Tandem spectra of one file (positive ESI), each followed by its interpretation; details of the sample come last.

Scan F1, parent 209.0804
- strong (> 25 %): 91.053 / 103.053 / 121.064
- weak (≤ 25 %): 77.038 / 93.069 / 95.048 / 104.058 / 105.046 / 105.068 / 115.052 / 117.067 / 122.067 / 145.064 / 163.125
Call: C11H13O4+; most likely C11H12O4 as [M+H]+. No structure assigned. Confidence 0.97. RT = 3.3 min

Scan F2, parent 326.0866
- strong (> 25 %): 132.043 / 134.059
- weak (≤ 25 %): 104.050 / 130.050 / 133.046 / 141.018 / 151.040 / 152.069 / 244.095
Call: Composition C14H16NO8+; not identified further. Confidence 0.95. RT = 0.8 min

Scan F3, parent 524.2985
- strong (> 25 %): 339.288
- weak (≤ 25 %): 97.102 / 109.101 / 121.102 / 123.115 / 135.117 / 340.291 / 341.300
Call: Composition C24H47NO9P+; not identified further. Confidence 1.00. RT = 6.3 min

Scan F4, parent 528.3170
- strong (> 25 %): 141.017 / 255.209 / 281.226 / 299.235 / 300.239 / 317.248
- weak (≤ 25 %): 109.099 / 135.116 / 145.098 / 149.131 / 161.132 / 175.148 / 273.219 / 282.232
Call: C27H46NO9+; most likely C27H42O9 as [M+NH4]+. No structure assigned. Confidence 0.95. RT = 4.6 min

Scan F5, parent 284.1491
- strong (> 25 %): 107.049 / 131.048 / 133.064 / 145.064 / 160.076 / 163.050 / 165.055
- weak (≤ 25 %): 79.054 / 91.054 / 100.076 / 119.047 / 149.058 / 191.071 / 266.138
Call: C14H22NO5+; most likely C14H21NO5 as [M+H]+. No structure assigned. Confidence 0.76. RT = 2.8 min.
Ranked candidates for C14H21NO5 [M+H]+: CC(C)N(O)CC(O)COc1ccc(CC(=O)O)cc1 (in silico), p=0.14; none of these, p=0.86

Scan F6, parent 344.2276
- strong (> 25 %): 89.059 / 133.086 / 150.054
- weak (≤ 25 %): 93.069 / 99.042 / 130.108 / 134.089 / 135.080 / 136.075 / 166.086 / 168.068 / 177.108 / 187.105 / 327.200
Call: Composition C14H34NO8+; not identified further. Likely class: Organooxygen compounds. Confidence 1.00. RT = 2.6 min

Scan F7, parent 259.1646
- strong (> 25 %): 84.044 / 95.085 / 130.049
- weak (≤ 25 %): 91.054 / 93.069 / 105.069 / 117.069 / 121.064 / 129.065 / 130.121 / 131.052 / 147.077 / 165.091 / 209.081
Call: C12H23N2O4+; most likely C12H22N2O4 as [M+H]+. No structure assigned. Confidence 0.95. RT = 3.2 min.
Ranked candidates for C12H22N2O4 [M+H]+: Gln-C7:0, CCCCCCC(=O)NC(CCC(N)=O)C(=O)O, p=0.19; 4-methylhexanoylglutamine, CCC(C)CCC(=O)NC(CCC(N)=O)C(=O)O, p=0.10; CC(C)CCCC(=O)NC(CCC(N)=O)C(=O)O (in silico), p=0.06; none of these, p=0.65

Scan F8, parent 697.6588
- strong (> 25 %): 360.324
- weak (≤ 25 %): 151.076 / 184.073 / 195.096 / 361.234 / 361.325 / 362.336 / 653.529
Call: Composition C44H86N2NaO2+; not identified further. Confidence 0.99. RT = 9.2 min

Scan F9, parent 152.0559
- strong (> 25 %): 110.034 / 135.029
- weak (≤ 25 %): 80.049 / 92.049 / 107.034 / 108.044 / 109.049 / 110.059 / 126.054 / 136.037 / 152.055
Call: Composition C5H6N5O+; not identified further. May be an in-source fragment. Confidence 1.00. RT = 0.4 min

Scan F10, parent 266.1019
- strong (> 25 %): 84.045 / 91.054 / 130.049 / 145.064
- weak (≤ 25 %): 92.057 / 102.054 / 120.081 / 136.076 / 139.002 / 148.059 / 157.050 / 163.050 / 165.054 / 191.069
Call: C13H16NO5+; most likely C13H15NO5 as [M+H]+. No structure assigned. Confidence 0.98. RT = 2.6 min.
Ranked candidates for C13H15NO5 [M+H]+: N-Phenylacetylglutamic acid, O=C(O)CCC(NC(=O)Cc1ccccc1)C(=O)O, p=0.33; none of these, p=0.67

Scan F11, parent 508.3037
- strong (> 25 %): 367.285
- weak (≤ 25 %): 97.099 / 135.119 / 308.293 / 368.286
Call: C24H47NO8P+; most likely C24H46NO8P as [M+H]+. No structure assigned. Likely class: Glycerophospholipids. Confidence 0.97. RT = 6.8 min.
Ranked candidates for C24H46NO8P [M+H]+: CCCCCCCCC=CCCCCCCCC(=O)OCC(COP(=O)(O)OCCN)OC=O (in silico), p=0.07; CCCCCCCCC=CCCCCCCCC(=O)OC(COC=O)COP(=O)(O)OCCN (in silico), p=0.04; none of these, p=0.89

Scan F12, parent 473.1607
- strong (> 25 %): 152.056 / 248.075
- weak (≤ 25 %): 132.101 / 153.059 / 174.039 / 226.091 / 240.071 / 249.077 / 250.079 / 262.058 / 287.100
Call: Composition C16H22N10NaO6+; not identified further. Confidence 0.97. RT = 0.4 min

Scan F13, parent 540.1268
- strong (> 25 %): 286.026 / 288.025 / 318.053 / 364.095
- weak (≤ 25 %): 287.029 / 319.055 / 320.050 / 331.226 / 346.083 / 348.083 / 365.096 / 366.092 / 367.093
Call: C24H27ClNO11+; most likely C24H26ClNO11 as [M+H]+. No structure assigned. Confidence 0.96. RT = 4.3 min.
Ranked candidates for C24H26ClNO11 [M+H]+: CCOC(=O)c1c(COC2OC(C(=O)O)C(O)C(O)C2O)nc(C)c(C(=O)OC)c1-c1ccccc1Cl (in silico), p=0.17; none of these, p=0.83

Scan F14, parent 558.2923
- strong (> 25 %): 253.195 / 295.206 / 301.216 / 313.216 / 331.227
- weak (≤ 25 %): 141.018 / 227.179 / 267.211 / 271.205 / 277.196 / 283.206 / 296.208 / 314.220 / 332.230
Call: Composition C27H44NO11+; not identified further. Confidence 0.92. RT = 4.0 min

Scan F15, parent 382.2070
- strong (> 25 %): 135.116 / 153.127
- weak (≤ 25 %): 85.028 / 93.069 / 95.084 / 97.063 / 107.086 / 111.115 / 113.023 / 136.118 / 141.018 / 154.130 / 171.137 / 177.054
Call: C16H32NO9+; most likely C16H28O9 as [M+NH4]+. No structure assigned. Confidence 0.98. RT = 4.2 min

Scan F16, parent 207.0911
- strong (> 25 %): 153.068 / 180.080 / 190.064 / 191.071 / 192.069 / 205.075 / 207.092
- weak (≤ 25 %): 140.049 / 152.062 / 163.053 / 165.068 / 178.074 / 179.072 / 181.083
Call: C14H11N2+; most likely C14H10N2 as [M+H]+. No structure assigned. Confidence 0.93. RT = 5.1 min.
Ranked candidates for C14H10N2 [M+H]+: Phenanthrene-9,10-diimine, N=C1C(=N)c2ccccc2-c2ccccc21, p=0.08; C1=c2cccc3c2=C(NN1)c1ccccc1-3, p=0.05; phenanthrene-1,2-diimine, N=C1C=Cc2c(ccc3ccccc23)C1=N, p=0.03; none of these, p=0.84

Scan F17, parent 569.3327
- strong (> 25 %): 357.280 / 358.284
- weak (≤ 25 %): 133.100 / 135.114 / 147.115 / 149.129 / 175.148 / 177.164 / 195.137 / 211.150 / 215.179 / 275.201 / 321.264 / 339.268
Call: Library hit: CC(CCC(=O)O)C1CCC2C3CCC4CC(OC5OC(C(=O)O)C(O)C(O)C5O)CCC4(C)C3CC(O)C12C; C30H48O10; [M+H]+. Isomers are not excluded. RT = 5.2 min

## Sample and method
Sample origin: Homo sapiens
Acquired on: maXis
This injection: material: urine; treatment: flash freeze
Data set: Urine Storage Study 5.16.22
